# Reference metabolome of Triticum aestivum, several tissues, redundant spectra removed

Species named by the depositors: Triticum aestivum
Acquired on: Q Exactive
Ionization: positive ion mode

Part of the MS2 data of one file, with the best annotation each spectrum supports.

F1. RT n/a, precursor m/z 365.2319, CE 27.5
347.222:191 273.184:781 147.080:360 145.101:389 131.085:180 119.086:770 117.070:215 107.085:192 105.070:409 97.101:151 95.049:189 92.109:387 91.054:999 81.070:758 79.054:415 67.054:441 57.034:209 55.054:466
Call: The ion is C21H33O5+.
Peaks: m/z 55.054 C4H7+; m/z 57.034 C3H5O+; m/z 67.054 C5H7+; m/z 79.054 C6H7+; m/z 81.070 C6H9+; m/z 91.054 C7H7+; m/z 95.049 C6H7O+; m/z 97.101 C7H13+; m/z 105.070 C8H9+; m/z 107.085 C8H11+; m/z 117.070 C9H9+; m/z 119.086 C9H11+; m/z 131.085 C10H11+; m/z 145.101 C11H13+; m/z 147.080 C10H11O+; m/z 273.184 C18H25O2+ (C3H8O3 lost); m/z 347.222 C21H31O4+ (H2O lost)

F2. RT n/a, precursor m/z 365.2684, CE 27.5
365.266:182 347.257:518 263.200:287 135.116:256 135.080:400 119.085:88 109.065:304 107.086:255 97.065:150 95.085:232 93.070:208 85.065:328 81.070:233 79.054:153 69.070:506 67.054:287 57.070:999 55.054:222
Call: C22H37O4+; most likely C22H36O4 as [M+H]+. No structure assigned.
Peaks: m/z 55.054 C4H7+; m/z 57.070 C4H9+; m/z 67.054 C5H7+; m/z 69.070 C5H9+; m/z 79.054 C6H7+; m/z 81.070 C6H9+; m/z 85.065 C5H9O+; m/z 93.070 C7H9+; m/z 95.085 C7H11+; m/z 97.065 C6H9O+; m/z 107.086 C8H11+; m/z 109.065 C7H9O+; m/z 119.085 C9H11+; m/z 135.080 C9H11O+; m/z 135.116 C10H15+; m/z 263.200 C17H27O2+; m/z 347.257 C22H35O3+ (H2O lost); m/z 365.266 C22H37O4+ (precursor)

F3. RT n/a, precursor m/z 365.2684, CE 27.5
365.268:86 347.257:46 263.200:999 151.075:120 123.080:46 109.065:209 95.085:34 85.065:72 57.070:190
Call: The ion is C22H37O4+.
Peaks: m/z 57.070 C4H9+; m/z 85.065 C5H9O+; m/z 109.065 C7H9O+; m/z 123.080 C8H11O+; m/z 151.075 C9H11O2+; m/z 263.200 C17H27O2+; m/z 347.257 C22H35O3+ (H2O lost); m/z 365.268 C22H37O4+ (precursor)
